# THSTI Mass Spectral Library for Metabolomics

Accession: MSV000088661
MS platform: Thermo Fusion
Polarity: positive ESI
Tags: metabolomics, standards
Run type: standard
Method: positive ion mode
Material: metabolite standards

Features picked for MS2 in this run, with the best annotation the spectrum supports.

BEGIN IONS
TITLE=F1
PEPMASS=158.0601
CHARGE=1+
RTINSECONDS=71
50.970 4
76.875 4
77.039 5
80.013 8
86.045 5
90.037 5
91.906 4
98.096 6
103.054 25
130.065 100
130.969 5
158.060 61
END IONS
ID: Ion formula C10H8NO+; adduct and structure open.
Peak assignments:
m/z 77.039 C6H5+ (loss of C4H3NO)
m/z 80.013 C4H2NO+ (loss of C6H6)
m/z 103.054 C8H7+ (loss of C2HNO)
m/z 130.065 C9H8N+ (loss of CO)
m/z 158.060 precursor

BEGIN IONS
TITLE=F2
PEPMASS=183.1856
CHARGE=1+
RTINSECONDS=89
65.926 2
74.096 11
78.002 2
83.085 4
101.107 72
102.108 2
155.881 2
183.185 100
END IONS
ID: Ion C11H23N2+, likely [M+H]+ of C11H22N2; structure open.
Peak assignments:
m/z 74.096 C4H12N+ (loss of C7H11N)
m/z 83.085 C6H11+ (loss of C5H12N2)
m/z 101.107 C5H13N2+ (loss of C6H10)
m/z 183.185 precursor

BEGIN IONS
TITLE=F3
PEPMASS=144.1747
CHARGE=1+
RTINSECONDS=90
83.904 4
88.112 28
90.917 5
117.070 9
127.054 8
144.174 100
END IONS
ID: Ion C9H22N+, likely [M+H]+ of C9H21N; structure open.
Peak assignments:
m/z 88.112 C5H14N+ (loss of C4H8)
m/z 144.174 precursor

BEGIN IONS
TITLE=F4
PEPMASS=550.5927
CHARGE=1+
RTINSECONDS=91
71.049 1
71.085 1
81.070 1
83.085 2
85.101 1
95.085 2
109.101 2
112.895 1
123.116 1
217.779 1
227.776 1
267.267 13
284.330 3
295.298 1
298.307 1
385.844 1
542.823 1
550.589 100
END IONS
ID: Ion formula C37H76NO+; adduct and structure open.
Peak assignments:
m/z 71.049 C4H7O+
m/z 71.085 C5H11+
m/z 81.070 C6H9+
m/z 83.085 C6H11+
m/z 85.101 C6H13+
m/z 95.085 C7H11+
m/z 109.101 C8H13+
m/z 123.116 C9H15+
m/z 267.267 C18H35O+
m/z 284.330 C19H42N+
m/z 550.589 precursor

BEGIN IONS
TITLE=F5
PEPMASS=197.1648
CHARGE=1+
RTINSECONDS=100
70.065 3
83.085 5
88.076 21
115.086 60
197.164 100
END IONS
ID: Ion C11H21N2O+, likely [M+H]+ of C11H20N2O; structure open.
Peak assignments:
m/z 70.065 C4H8N+ (loss of C7H13NO)
m/z 83.085 C6H11+ (loss of C5H10N2O)
m/z 88.076 C4H10NO+ (loss of C7H11N)
m/z 115.086 C5H11N2O+ (loss of C6H10)
m/z 197.164 precursor

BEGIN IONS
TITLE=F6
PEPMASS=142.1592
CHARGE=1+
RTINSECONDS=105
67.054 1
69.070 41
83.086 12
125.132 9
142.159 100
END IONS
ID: Ion formula C9H20N+; adduct and structure open. Likely class: Organonitrogen compounds.
Peak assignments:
m/z 69.070 C5H9+ (loss of C4H11N)
m/z 83.086 C6H11+ (loss of C3H9N)
m/z 125.132 C9H17+ (loss of NH3)
m/z 142.159 precursor

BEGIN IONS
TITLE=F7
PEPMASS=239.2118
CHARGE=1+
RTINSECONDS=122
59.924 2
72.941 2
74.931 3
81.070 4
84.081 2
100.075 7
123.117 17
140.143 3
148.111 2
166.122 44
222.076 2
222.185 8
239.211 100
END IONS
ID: Ion C14H27N2O+, likely [M+H]+ of C14H26N2O; structure open.
Ranked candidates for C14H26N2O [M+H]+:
1-(2,2,6,6-tetramethylpiperidin-4-yl)piperidin-2-one, CC1(C)CC(N2CCCCC2=O)CC(C)(C)N1 (0.41)
3-methyl-N-(2,2,6,6-tetramethylpiperidin-4-yl)but-2-enamide, CC(C)=CC(=O)NC1CC(C)(C)NC(C)(C)C1 (0.03)
something else (0.56)
Peak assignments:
m/z 81.070 C6H9+ (loss of C8H18N2O)
m/z 84.081 C5H10N+ (loss of C9H17NO)
m/z 100.075 C5H10NO+ (loss of C9H17N)
m/z 123.117 C9H15+ (loss of C5H12N2O)
m/z 140.143 C9H18N+ (loss of C5H9NO)
m/z 166.122 C10H16NO+ (loss of C4H11N)
m/z 222.185 C14H24NO+ (loss of NH3)
m/z 239.211 precursor

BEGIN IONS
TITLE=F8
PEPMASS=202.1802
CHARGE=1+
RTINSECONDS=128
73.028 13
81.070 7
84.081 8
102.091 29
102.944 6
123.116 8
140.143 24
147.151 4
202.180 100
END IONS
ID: Ion C11H24NO2+, likely [M+H]+ of C11H23NO2; structure open.
Ranked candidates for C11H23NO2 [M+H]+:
4-Hydroxy-1-(2-hydroxyethyl)-2,2,6,6-tetramethylpiperidine, CC1(C)CC(O)CC(C)(C)N1CCO (0.25)
1-(1-hydroxyethyl)-2,2,6,6-tetramethylpiperidin-4-ol, CC(O)N1C(C)(C)CC(O)CC1(C)C (0.13)
something else (0.62)
Peak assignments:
m/z 73.028 C3H5O2+ (loss of C8H19N)
m/z 81.070 C6H9+ (loss of C5H15NO2)
m/z 84.081 C5H10N+ (loss of C6H14O2)
m/z 102.091 C5H12NO+ (loss of C6H12O)
m/z 123.116 C9H15+ (loss of C2H9NO2)
m/z 140.143 C9H18N+ (loss of C2H6O2)
m/z 202.180 precursor

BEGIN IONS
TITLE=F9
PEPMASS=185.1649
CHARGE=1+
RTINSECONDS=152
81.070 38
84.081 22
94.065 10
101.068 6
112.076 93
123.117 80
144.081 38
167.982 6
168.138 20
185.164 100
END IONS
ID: Ion formula C10H21N2O+; adduct and structure open.
Peak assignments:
m/z 81.070 C6H9+ (loss of C4H12N2O)
m/z 84.081 C5H10N+ (loss of C5H11NO)
m/z 94.065 C6H8N+ (loss of C4H13NO)
m/z 112.076 C6H10NO+ (loss of C4H11N)
m/z 123.117 C9H15+ (loss of CH6N2O)
m/z 168.138 C10H18NO+ (loss of NH3)
m/z 185.164 precursor

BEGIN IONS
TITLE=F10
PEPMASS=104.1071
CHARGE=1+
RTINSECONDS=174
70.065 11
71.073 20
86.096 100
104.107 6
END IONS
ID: Ion formula C5H14NO+; adduct and structure open.
Peak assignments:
m/z 70.065 C4H8N+ (loss of CH6O)
m/z 86.096 C5H12N+ (loss of H2O)
m/z 104.107 precursor

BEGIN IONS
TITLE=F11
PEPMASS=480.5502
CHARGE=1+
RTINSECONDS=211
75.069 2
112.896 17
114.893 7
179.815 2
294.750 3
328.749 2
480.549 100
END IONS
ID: No confident match or formula.

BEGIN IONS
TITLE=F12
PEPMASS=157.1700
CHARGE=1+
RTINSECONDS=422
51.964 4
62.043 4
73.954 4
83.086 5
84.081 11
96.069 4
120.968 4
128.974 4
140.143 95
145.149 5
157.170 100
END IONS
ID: Ion C9H21N2+, likely [M+H]+ of C9H20N2; structure open.
Ranked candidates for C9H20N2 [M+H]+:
4-Amino-2,2,6,6-tetramethylpyridine, CC1(C)CC(N)CC(C)(C)N1 (0.16)
something else (0.84)
Peak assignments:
m/z 83.086 C6H11+ (loss of C3H10N2)
m/z 84.081 C5H10N+ (loss of C4H11N)
m/z 140.143 C9H18N+ (loss of NH3)
m/z 157.170 precursor
